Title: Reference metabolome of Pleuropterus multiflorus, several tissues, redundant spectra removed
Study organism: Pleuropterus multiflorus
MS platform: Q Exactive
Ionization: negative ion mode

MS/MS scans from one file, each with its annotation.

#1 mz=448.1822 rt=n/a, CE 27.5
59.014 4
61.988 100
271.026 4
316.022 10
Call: Unknown.

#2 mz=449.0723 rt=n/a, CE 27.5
59.014 6 C2H3O2-
61.988 40
178.999 5
259.024 7 C13H7O6- (loss of C7H10O6)
270.017 7
271.025 37
287.020 22
316.022 100 C15H8O8-•
317.027 13
449.071 66 C20H17O12- (precursor)
Call: Ion formula C20H17O12-; adduct and structure open. Likely class: Flavonoids. (p = 1.00)

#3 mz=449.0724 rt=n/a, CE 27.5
59.014 20 C2H3O2-
61.988 93
125.025 10 C6H5O3-
151.004 10
164.011 12
201.019 9
271.025 74
299.019 100
316.022 16 C15H8O8-•
449.071 20 C20H17O12- (precursor)
Call: Ion formula C20H17O12-; adduct and structure open. (p = 1.00)

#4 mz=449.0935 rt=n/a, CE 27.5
60.993 14 CHO3-
88.988 100 C2HO4-
105.019 4
Call: Ion formula probably C17H21O14-. (p = 0.54)

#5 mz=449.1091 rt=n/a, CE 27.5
61.988 16
121.030 21 C7H5O2-
153.019 36 C7H5O4-
165.019 5 C8H5O4-
181.014 56 C8H5O5-
182.022 34 C8H6O5-•
183.030 34 C8H7O5-
287.140 9
327.072 100 C14H15O9- (loss of C7H6O2)
449.105 10 C21H21O11- (precursor)
Call: Ion formula C21H21O11-; adduct and structure open. (p = 0.99)

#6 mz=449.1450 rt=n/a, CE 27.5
215.035 13 C12H7O4-
230.058 55 C13H10O4-•
231.061 2
245.082 100 C14H13O4-
246.085 6
389.124 3
Call: Likely formula C22H26O10 ([M-H]-, ion C22H25O10-). (p = 0.95).
Chance of each structure for C22H26O10 [M-H]-: COc1cc(OC2OC(COC(C)=O)C(O)C(O)C2O)c2c(O)c(C(C)=O)c(C)cc2c1: 0.42 | something else: 0.58

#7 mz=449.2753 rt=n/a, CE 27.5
59.014 9 C2H3O2-
61.988 3
71.014 8 C3H3O2-
85.030 4 C4H5O2-
89.024 2 C3H5O3-
101.024 5 C4H5O3-
113.024 2 C5H5O3-
287.223 28 C16H31O4- (loss of C6H10O5)
431.266 2 C22H39O8- (loss of H2O)
449.275 100 C22H41O9- (precursor)
Call: Ion formula C22H41O9-; adduct and structure open. (p = 1.00)

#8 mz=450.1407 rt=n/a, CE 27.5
59.014 3
61.988 100
125.024 3
133.030 5 C8H5O2-
137.024 5 C7H5O3-
161.024 18 C9H5O3-
175.025 5 C6H7O6-
179.035 3
245.081 6 C14H13O4-
289.072 5 C15H13O6- (loss of C6H11NO4)
Call: Formula only (level 4): ion C21H24NO10-; adduct uncertain.

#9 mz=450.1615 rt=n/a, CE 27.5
59.014 5 C2H3O2-
61.988 100
71.014 7 C3H3O2-
87.009 7 C3H3O3-
115.004 19 C4H3O4-
139.004 3
157.014 6 C6H5O5-
175.025 54 C6H7O6-
307.154 5 C17H23O5- (loss of CH5NO7)
387.165 4
Call: Precursor ion composition C18H28NO12-; no structure assigned.

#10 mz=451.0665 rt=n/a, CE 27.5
61.988 12
83.014 12 C4H3O2-
153.019 38 C7H5O4-
181.014 19 C8H5O5-
269.045 17 C15H9O5- (loss of C8H6O5)
291.066 12 C18H11O4- (loss of C5H4O6)
293.045 40 C17H9O5- (loss of C6H6O5)
321.040 38
405.061 31 C22H13O8- (loss of CH2O2)
451.068 100 C23H15O10- (precursor)
Call: Ion formula C23H15O10-; adduct and structure open. (p = 0.99)

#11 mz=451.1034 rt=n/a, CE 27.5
109.029 45 C6H5O2-
125.024 55 C6H5O3-
133.030 20 C8H5O2-
135.045 59 C8H7O2-
137.024 100 C7H5O3-
145.029 19 C9H5O2-
161.024 55 C9H5O3-
179.035 57 C9H7O4-
269.082 26 C16H13O4- (loss of C8H6O5)
289.072 53 C15H13O6- (loss of C9H6O3)
Call: Ion formula C24H19O9-; adduct and structure open. (p = 1.00)

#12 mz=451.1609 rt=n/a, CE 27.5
59.014 9 C2H3O2-
133.030 19 C8H5O2-
135.045 9 C8H7O2-
161.024 100 C9H5O3-
203.129 17 C10H19O4-
303.160 29 C18H23O4- (loss of C4H4O6)
319.154 19 C18H23O5- (loss of C4H4O5)
347.150 29 C19H23O6- (loss of C3H4O4)
365.160 31 C19H25O7- (loss of C3H2O3)
407.171 19 C21H27O8- (loss of CO2)
Call: Likely formula C22H28O10 ([M-H]-, ion C22H27O10-). (p = 0.98)

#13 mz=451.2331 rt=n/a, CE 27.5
59.014 4 C2H3O2-
83.014 7 C4H3O2-
87.009 100 C3H3O3-
101.024 5 C4H5O3-
111.009 17 C5H3O3-
129.019 6 C5H5O4-
147.030 4
277.217 56 C18H29O2- (loss of C6H6O6)
278.220 5
389.232 4
Call: Likely formula C24H36O8 ([M-H]-, ion C24H35O8-). (p = 0.96)

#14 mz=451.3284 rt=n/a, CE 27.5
81.035 8 C5H5O-
83.050 23 C5H7O-
125.072 3 C6H9N2O-
207.150 3 C12H19N2O-
224.177 4 C12H22N3O-
225.161 12 C12H21N2O2-
324.265 2 C18H34N3O2- (loss of C6H9NO2)
333.229 4 C18H29N4O2- (loss of C6H14O2)
433.318 6 C24H41N4O3- (loss of H2O)
451.329 100 C24H43N4O4- (precursor)
Call: Ion formula C24H43N4O4-; adduct and structure open. Likely class: Lactams. (p = 0.98)

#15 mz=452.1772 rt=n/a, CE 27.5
59.014 2
61.988 100
165.128 3
183.139 8 C11H19O2-
227.129 24 C12H19O4-
389.181 4
Call: The ion is best explained as C18H30NO12-.

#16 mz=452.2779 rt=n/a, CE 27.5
78.959 18 O3P-
140.012 6 C2H7NO4P-
196.038 10 C5H11NO5P-
214.049 2
255.233 100 C16H31O2- (loss of C5H12NO5P)
256.236 6
452.278 32 C21H43NO7P- (precursor)
Call: Lipid: LPE 16:0 (C21H44NO7P, [M-H]-). The spectrum gives chain length, not branching or attachment site.

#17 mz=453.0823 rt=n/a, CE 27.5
124.017 27 C6H4O3-•
156.007 15 C6H4O5-•
291.066 13 C18H11O4- (loss of C5H6O6)
294.054 15 C17H10O5-•
361.072 21 C21H13O6- (loss of C2H4O4)
374.043 31
389.067 31 C22H13O7- (loss of CH2O2 + H2O)
417.062 51 C23H13O8- (loss of 2 H2O)
435.072 100 C23H15O9- (loss of H2O)
453.082 34 C23H17O10- (precursor)
Call: Ion formula C23H17O10-; adduct and structure open. (p = 0.98)

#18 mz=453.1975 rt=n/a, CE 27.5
59.014 13 C2H3O2-
71.014 25 C3H3O2-
73.029 13 C3H5O2-
85.029 12 C4H5O2-
101.024 28 C4H5O3-
113.024 12 C5H5O3-
161.045 14 C6H9O5-
219.102 8 C13H15O3-
261.134 29 C12H21O6- (loss of C7H12O6)
393.176 100 C17H29O10- (loss of C2H4O2)
Call: Ion formula C19H33O12-; adduct and structure open. (p = 1.00)

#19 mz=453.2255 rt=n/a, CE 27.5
78.959 45 O3P-
96.970 4 H2O4P-
152.996 58 C3H6O5P-
171.006 18 C3H8O6P-
225.186 61 C14H25O2-
226.189 3
227.032 4
245.043 100 C6H14O8P-
246.046 3
453.226 42 C20H38O9P- (precursor)
Call: Level 3: LPG 14:1 | C20H39O9P | [M-H]-.

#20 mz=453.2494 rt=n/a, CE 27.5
59.014 62 C2H3O2-
71.014 45 C3H3O2-
85.029 10 C4H5O2-
89.024 60 C3H5O3-
101.024 28 C4H5O3-
113.024 17 C5H5O3-
119.035 27 C4H7O4-
152.084 21 C9H12O2-•
179.056 10 C6H11O6-
453.249 100 C24H37O8- (precursor)
Call: Ion formula C24H37O8-; adduct and structure open. (p = 1.00)

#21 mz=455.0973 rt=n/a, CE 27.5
78.959 85 O3P- metaphosphate
96.970 100 H2O4P- dihydrogen phosphate
138.980 4 C2H4O5P-
199.001 12 C4H8O7P- (*C(O)C(O)C(O)COP(=O)(O)O)
212.083 5 C12H10N3O-
213.017 11 C5H10O7P- (*CC(O)C(O)C(O)COP(=O)(O)O)
241.073 5
255.089 6
455.097 28 C17H20N4O9P- (precursor)
Call: flavin mononucleotide, C17H21N4O9P, [M-H]-, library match (level 2). SMILES Cc1cc2nc3c(=O)[nH]c(=O)nc-3n(CC(O)C(O)C(O)COP(=O)(O)O)c2cc1C

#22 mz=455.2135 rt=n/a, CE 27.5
59.014 22 C2H3O2-
61.988 13
71.014 31 C3H3O2-
85.029 14 C4H5O2-
101.024 29 C4H5O3-
113.025 14 C5H5O3-
161.024 19 C9H5O3-
263.149 26 C12H23O6- (loss of C7H12O6)
309.119 14 C12H21O9- (loss of C7H14O3)
395.192 100 C17H31O10- (loss of C2H4O2)
Call: Ion formula C19H35O12-; adduct and structure open. (p = 0.98)

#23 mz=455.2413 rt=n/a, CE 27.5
78.959 7 O3P-
152.996 15 C3H6O5P-
209.118 2
227.032 4
227.201 100 C14H27O2-
228.205 6
455.241 32 C20H40O9P- (precursor)
Call: lysophosphatidylglycerol; LPG 14:0; C20H41O9P; [M-H]-. Branching and the place of the chain on the backbone are not determined.

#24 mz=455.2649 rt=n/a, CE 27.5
59.014 9 C2H3O2-
71.014 15 C3H3O2-
75.009 56 C2H3O3-
85.029 13 C4H5O2-
87.009 12 C3H3O3-
129.019 16 C5H5O4-
159.030 6 C6H7O5-
177.040 61 C6H9O6-
277.217 45 C18H29O2- (loss of C6H10O6)
455.265 100 C24H39O8- (precursor)
Call: Ion formula C24H39O8-; adduct and structure open. (p = 1.00)

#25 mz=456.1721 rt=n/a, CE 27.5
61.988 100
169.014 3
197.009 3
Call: Formula only (level 4): ion C17H30NO13-; adduct uncertain.

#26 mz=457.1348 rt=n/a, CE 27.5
181.050 9 C9H9O4-
182.022 21 C8H6O5-•
183.030 21 C8H7O5-
209.045 18 C10H9O5-
223.061 9 C11H11O5-
237.040 37 C11H9O6-
251.056 10 C12H11O6-
294.074 34 C14H14O7-•
295.082 14 C14H15O7- (loss of C6H10O5)
457.134 100 C20H25O12- (precursor)
Call: Likely formula C20H26O12 ([M-H]-, ion C20H25O12-). (p = 0.98)

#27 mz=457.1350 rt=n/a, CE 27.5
61.988 25
182.022 24 C8H6O5-•
183.030 21 C8H7O5-
195.030 9 C9H7O5-
209.045 20 C10H9O5-
223.061 9 C11H11O5-
237.040 40 C11H9O6-
294.074 39 C14H14O7-•
295.082 13 C14H15O7- (loss of C6H10O5)
457.135 100 C20H25O12- (precursor)
Call: Ion formula C20H25O12-; adduct and structure open. (p = 0.98)

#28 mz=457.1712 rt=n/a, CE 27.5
205.050 13 C11H9O4-
209.046 13 C10H9O5-
233.045 29 C12H9O5-
235.097 47 C13H15O4-
262.084 53 C14H14O5-•
263.092 47 C14H15O5- (loss of C7H14O6)
279.087 67 C14H15O6- (loss of C7H14O5)
294.111 21 C15H18O6-•
425.145 85 C20H25O10- (loss of CH4O)
457.171 100 C21H29O11- (precursor)
Call: Likely formula C21H30O11 ([M-H]-, ion C21H29O11-). (p = 0.99)

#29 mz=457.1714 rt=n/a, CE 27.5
209.046 12 C10H9O5-
233.045 25 C12H9O5-
235.097 45 C13H15O4-
262.084 47 C14H14O5-•
263.092 47 C14H15O5- (loss of C7H14O6)
279.087 56 C14H15O6- (loss of C7H14O5)
294.111 15 C15H18O6-•
295.118 11 C15H19O6- (loss of C6H10O5)
425.145 65 C20H25O10- (loss of CH4O)
457.171 100 C21H29O11- (precursor)
Call: Likely formula C21H30O11 ([M-H]-, ion C21H29O11-). (p = 0.99)

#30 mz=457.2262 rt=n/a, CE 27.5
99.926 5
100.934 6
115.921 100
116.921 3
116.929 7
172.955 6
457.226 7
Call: No annotation.

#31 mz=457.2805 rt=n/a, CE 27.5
59.014 63 C2H3O2-
61.988 8
71.014 53 C3H3O2-
89.024 95 C3H5O3-
101.024 17 C4H5O3-
113.024 18 C5H5O3-
119.035 14 C4H7O4-
179.056 24 C6H11O6-
277.217 100 C18H29O2- (loss of C6H12O6)
278.221 10
Call: Ion formula probably C24H41O8-. Likely class: Fatty Acyls. (p = 0.76)

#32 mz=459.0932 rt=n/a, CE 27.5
59.014 4 C2H3O2-
61.988 5
75.009 3
121.030 100 C7H5O2-
181.066 7 C13H9O-
225.055 9 C14H9O3-
313.072 25 C17H13O6- (loss of C5H6O5)
357.061 6 C18H13O8- (loss of C4H6O3)
401.087 71 C20H17O9- (loss of C2H2O2)
402.091 5
Call: Likely formula C22H20O11 ([M-H]-, ion C22H19O11-). (p = 0.92)

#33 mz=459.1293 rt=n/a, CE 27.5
59.014 10 C2H3O2-
210.068 5
211.076 14 C14H11O2-
213.056 5 C13H9O3-
223.134 11
225.056 3
254.058 4
255.066 100 C15H11O4-
256.069 5
459.129 51 C23H23O10- (precursor)
Call: Likely formula C23H24O10 ([M-H]-, ion C23H23O10-). (p = 0.98).
Chance of each structure for C23H24O10 [M-H]-: CC(=O)OCC1OC(Oc2cc(O)c3c(c2)Cc2cc(C)cc(O)c2C3=O)C(O)C(O)C1O (in silico): 0.12 | CC(=O)OCC1OC(Oc2cc(O)c3c(c2)OC=C(c2ccc(O)cc2)C3)C(O)C(O)C1O: 0.04 | CC(=O)OCC1OC(Oc2cc(O)c3c(c2)cc(C)c2c(=O)cc(C)oc23)C(O)C(O)C1O (in silico): 0.03 | something else: 0.81

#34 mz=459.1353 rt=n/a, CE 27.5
73.029 44 C3H5O2-
99.009 6 C4H3O3-
116.929 2
117.019 100 C4H5O4-
133.030 2
161.024 10 C9H5O3-
331.067 3
341.088 6 C15H17O9- (loss of CH10O6)
Call: Ion formula probably C16H27O15-. (p = 0.76)

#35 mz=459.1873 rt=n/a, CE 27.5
165.019 11 C8H5O4-
179.035 11 C9H7O4-
207.030 17 C10H7O5-
207.066 9 C11H11O4-
235.061 10 C12H11O5-
237.113 20 C13H17O4-
264.100 65 C14H16O5-•
265.107 28
427.160 100 C20H27O10- (loss of CH4O)
428.164 8
Call: Ion formula probably C21H31O11-. (p = 0.82)

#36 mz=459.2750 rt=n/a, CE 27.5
117.035 18 C8H5O-
119.050 7 C8H7O-
145.029 100 C9H5O2-
146.033 4
163.040 6 C9H7O3-
313.238 7 C18H33O4- (loss of C9H6O2)
459.275 31 C27H39O6- (precursor)
Call: Likely formula C27H40O6 ([M-H]-, ion C27H39O6-). (p = 0.99).
Chance of each structure for C27H40O6 [M-H]-: O=C(O)CCCCCCCC1OC1CCCCCCCCOC(=O)C=Cc1ccc(O)cc1 (in silico): 0.12 | something else: 0.88

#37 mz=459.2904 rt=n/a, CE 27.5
107.050 30 C7H7O-
163.113 100 C11H15O-
164.116 3
283.170 26 C19H23O2- (loss of C12H16O)
295.170 16 C20H23O2- (loss of C11H16O)
459.290 85 C31H39O3- (precursor)
Call: Likely formula C31H40O3 ([M-H]-, ion C31H39O3-). (p = 1.00).
Chance of each structure for C31H40O3 [M-H]-: Cc1cc(Cc2cc(C)cc(C(C)(C)C)c2O)c(O)c(Cc2cc(C)cc(C(C)(C)C)c2O)c1: 0.48 | CCCCc1cc(C)cc(Cc2cc(C)cc(Cc3cc(C)cc(CCCC)c3O)c2O)c1O: 0.05 | something else: 0.47

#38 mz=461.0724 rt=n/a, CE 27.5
59.014 6 C2H3O2-
71.014 7 C3H3O2-
85.029 10 C4H5O2-
113.025 12 C5H5O3-
187.040 4 C11H7O3-
229.050 14 C13H9O4-
257.045 8 C14H9O5-
285.040 100 C15H9O6- (loss of C6H8O6)
286.044 6
461.072 4 C21H17O12- (precursor)
Call: Putatively Kaempferol 3-glucuronide (C21H18O12, [M-H]-): O=C(O)C1OC(Oc2c(-c3ccc(O)cc3)oc3cc(O)cc(O)c3c2=O)C(O)C(O)C1O Isomers are not excluded.
